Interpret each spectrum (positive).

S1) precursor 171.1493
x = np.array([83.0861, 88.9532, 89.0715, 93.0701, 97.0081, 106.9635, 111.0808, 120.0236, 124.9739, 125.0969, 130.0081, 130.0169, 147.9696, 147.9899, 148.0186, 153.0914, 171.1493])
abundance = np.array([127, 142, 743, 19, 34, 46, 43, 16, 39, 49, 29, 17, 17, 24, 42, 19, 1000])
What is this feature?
C9H19N2O+; most likely C9H18N2O as [M+H]+. No structure assigned. Confidence 0.94. Observed at 107 s.
Peak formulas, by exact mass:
  83.0861 C6H11+ (loss of C3H8N2O)
  89.0715 C3H9N2O+ (loss of C6H10)
  111.0808 C7H11O+ (loss of C2H8N2)
  125.0969 C8H13O+ (loss of CH6N2)
  171.1493 precursor

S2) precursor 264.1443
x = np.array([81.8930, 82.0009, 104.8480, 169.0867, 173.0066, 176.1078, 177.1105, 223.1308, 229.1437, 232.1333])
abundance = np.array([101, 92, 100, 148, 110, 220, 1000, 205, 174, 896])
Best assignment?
No confident match or formula. Observed at 293 s.

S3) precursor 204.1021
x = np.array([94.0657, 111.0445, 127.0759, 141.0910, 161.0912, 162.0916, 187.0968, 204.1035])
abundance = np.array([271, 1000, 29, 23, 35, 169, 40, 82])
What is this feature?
The ion is C12H14NO2+. Confidence 1.00. Observed at 314 s.
Peak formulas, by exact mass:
  94.0657 C6H8N+
  111.0445 C6H7O2+ (loss of C6H7N)
  162.0916 C10H12NO+ (loss of C2H2O)
  204.1035 precursor

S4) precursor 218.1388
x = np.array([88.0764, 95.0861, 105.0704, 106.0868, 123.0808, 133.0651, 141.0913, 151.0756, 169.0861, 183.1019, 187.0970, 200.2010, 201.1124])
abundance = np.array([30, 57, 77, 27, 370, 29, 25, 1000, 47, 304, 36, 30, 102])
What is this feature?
The ion is C10H20NO4+. Confidence 1.00. Observed at 313 s.
Peak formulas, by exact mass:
  95.0861 C7H11+
  105.0704 C8H9+
  123.0808 C8H11O+ (loss of C2H9NO3)
  151.0756 C9H11O2+ (loss of CH9NO2)
  169.0861 C9H13O3+ (loss of CH7NO)
  183.1019 C10H15O3+ (loss of H2O + NH3)
  201.1124 C10H17O4+ (loss of NH3)

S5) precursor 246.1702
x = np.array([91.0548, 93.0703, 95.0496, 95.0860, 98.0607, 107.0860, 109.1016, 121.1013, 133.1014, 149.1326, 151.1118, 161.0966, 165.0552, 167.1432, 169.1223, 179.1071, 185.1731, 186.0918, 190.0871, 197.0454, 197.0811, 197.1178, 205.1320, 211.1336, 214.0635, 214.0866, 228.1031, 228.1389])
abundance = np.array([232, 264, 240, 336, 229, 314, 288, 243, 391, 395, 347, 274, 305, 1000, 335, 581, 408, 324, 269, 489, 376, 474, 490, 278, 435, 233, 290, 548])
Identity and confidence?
The ion is C12H24NO4+. Confidence 0.98. Observed at 345 s.
Peak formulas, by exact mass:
  91.0548 C7H7+
  93.0703 C7H9+
  95.0496 C6H7O+
  95.0860 C7H11+
  107.0860 C8H11+
  109.1016 C8H13+
  121.1013 C9H13+
  133.1014 C10H13+
  149.1326 C11H17+ (loss of CH7NO4)
  151.1118 C10H15O+ (loss of C2H9NO3)
  161.0966 C11H13O+ (loss of CH11NO3)
  167.1432 C11H19O+ (loss of CH5NO3)
  169.1223 C10H17O2+ (loss of C2H7NO2)
  179.1071 C11H15O2+ (loss of CH9NO2)
  197.1178 C11H17O3+ (loss of CH7NO)
  211.1336 C12H19O3+ (loss of H2O + NH3)

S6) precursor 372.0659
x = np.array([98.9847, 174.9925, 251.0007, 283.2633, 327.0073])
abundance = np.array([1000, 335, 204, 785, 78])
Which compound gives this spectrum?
No confident match or formula. Observed at 559 s.

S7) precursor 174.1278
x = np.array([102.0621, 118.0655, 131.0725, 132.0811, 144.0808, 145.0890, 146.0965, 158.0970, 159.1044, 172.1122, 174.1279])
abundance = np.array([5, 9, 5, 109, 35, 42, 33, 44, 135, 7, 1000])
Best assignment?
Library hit: 2,2,4-Trimethyl-1,2-dihydroquinoline; C12H15N; [M+H]+; CC1=CC(C)(C)Nc2ccccc21. Observed at 535 s.
Peak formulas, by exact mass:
  118.0655 C8H8N+ (loss of C4H8)
  132.0811 C9H10N+ (loss of C3H6)
  144.0808 C10H10N+ (loss of C2H6)
  145.0890 C10H11N+•
  158.0970 C11H12N+ (loss of CH4)
  159.1044 C11H13N+•
  174.1279 precursor

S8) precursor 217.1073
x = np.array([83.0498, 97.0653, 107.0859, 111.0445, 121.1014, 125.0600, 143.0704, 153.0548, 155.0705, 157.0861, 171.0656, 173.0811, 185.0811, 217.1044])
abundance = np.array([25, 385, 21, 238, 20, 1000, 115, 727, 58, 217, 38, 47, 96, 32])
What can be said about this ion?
C10H17O5+; most likely C10H16O5 as [M+H]+. No structure assigned. Confidence 0.99. Observed at 321 s.
Peak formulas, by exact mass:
  97.0653 C6H9O+
  111.0445 C6H7O2+
  125.0600 C7H9O2+ (loss of C3H8O3)
  143.0704 C7H11O3+ (loss of C3H6O2)
  153.0548 C8H9O3+ (loss of C2H8O2)
  155.0705 C8H11O3+ (loss of C2H6O2)
  157.0861 C8H13O3+ (loss of C2H4O2)
  173.0811 C8H13O4+ (loss of C2H4O)
  185.0811 C9H13O4+ (loss of CH4O)
Chance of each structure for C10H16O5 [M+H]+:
  0.06 dimethyl 4-oxooctanedioate, COC(=O)CCCC(=O)CCC(=O)OC
  0.04 dimethyl 3-acetylhexanedioate, COC(=O)CCC(CC(=O)OC)C(C)=O
  0.90 other

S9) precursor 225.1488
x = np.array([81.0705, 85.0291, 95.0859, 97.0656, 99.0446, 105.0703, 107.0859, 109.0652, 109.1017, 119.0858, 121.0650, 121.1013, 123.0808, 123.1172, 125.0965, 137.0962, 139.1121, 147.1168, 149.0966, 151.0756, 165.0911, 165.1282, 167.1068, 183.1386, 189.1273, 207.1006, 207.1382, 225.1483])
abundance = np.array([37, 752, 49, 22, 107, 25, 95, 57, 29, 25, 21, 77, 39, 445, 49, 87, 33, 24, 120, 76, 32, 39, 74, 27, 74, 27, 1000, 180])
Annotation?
C13H21O3+; most likely C13H20O3 as [M+H]+. No structure assigned. Confidence 0.95. Observed at 308 s.
Peak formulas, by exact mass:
  85.0291 C4H5O2+
  95.0859 C7H11+
  99.0446 C5H7O2+
  107.0859 C8H11+
  109.0652 C7H9O+
  121.1013 C9H13+
  123.1172 C9H15+
  125.0965 C8H13O+
  137.0962 C9H13O+ (loss of C4H8O2)
  149.0966 C10H13O+ (loss of C3H8O2)
  151.0756 C9H11O2+ (loss of C4H10O)
  167.1068 C10H15O2+ (loss of C3H6O)
  189.1273 C13H17O+ (loss of 2 H2O)
  207.1382 C13H19O2+ (loss of H2O)
  225.1483 precursor

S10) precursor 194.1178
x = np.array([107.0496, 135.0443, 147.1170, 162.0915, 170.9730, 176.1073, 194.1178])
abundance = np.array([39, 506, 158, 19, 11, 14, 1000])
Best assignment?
The ion is C11H16NO2+. Confidence 1.00. Observed at 132 s.
Peak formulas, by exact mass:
  107.0496 C7H7O+ (loss of C4H9NO)
  135.0443 C8H7O2+ (loss of C3H9N)
  194.1178 precursor

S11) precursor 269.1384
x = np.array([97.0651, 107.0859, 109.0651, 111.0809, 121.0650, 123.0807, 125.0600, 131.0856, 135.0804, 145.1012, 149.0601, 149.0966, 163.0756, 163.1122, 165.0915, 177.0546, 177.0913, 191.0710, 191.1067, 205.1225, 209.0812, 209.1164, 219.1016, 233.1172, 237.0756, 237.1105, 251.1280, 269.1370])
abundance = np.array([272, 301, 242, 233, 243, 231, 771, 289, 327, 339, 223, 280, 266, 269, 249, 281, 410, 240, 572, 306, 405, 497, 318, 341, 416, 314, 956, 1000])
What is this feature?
No confident match or formula. Observed at 319 s.

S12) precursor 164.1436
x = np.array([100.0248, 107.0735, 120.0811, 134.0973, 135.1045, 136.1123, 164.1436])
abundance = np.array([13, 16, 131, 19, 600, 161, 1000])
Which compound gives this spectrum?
C11H18N+; most likely C11H17N as [M+H]+. No structure assigned. Likely class: Benzene and substituted derivatives. Confidence 0.97. Observed at 254 s.
Peak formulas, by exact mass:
  120.0811 C8H10N+ (loss of C3H8)
  135.1045 C9H13N+•
  136.1123 C9H14N+ (loss of C2H4)
  164.1436 precursor
Chance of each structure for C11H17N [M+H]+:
  0.48 N,N-diethyl-3-methylaniline, CCN(CC)c1cccc(C)c1
  0.04 N,N-diethyl-4-methylaniline, CCN(CC)c1ccc(C)cc1
  0.48 other

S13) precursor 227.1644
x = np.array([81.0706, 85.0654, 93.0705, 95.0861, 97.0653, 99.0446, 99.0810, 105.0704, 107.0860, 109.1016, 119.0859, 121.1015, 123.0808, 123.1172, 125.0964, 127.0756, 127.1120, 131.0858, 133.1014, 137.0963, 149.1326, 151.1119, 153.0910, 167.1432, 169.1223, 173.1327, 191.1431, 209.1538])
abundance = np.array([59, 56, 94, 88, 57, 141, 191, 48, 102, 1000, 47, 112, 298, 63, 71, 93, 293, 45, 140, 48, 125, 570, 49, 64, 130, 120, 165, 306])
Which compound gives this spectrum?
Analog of 7-methylidene-10-oxo-4-propan-2-ylundec-5-enoic acid (C=C(C=CC(CCC(=O)O)C(C)C)CCC(C)=O); mass difference -26.0157, -C2H2. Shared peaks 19, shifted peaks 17. So [M+H]+ of C13H22O3. The link is tentative. Observed at 283 s.
Peak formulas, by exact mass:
  81.0706 C6H9+
  85.0654 C5H9O+
  93.0705 C7H9+
  95.0861 C7H11+
  97.0653 C6H9O+
  99.0446 C5H7O2+
  105.0704 C8H9+
  107.0860 C8H11+
  109.1016 C8H13+
  119.0859 C9H11+
  121.1015 C9H13+
  123.0808 C8H11O+
  123.1172 C9H15+
  127.0756 C7H11O2+
  127.1120 C8H15O+
  131.0858 C10H11+ (loss of C3H12O3)
  133.1014 C10H13+ (loss of C3H10O3)
  137.0963 C9H13O+ (loss of C4H10O2)
  149.1326 C11H17+ (loss of C2H6O3)
  151.1119 C10H15O+ (loss of C3H8O2)
  153.0910 C9H13O2+ (loss of C4H10O)
  167.1432 C11H19O+ (loss of C2H4O2)
  169.1223 C10H17O2+ (loss of C3H6O)
  173.1327 C13H17+ (loss of 3 H2O)
  191.1431 C13H19O+ (loss of 2 H2O)
  209.1538 C13H21O2+ (loss of H2O)

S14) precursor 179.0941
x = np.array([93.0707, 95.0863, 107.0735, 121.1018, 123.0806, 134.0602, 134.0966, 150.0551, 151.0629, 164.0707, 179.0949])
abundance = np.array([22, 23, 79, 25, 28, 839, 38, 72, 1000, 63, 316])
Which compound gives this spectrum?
Not annotated. Observed at 567 s.

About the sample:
Source given for the study: environmental samples
Acquired on: Q Exactive
Material: seawater dissolved organic matter
Method: acidic mobile phase
Setting: surface seawater, pier
Dataset: 2D-DOM I
MassIVE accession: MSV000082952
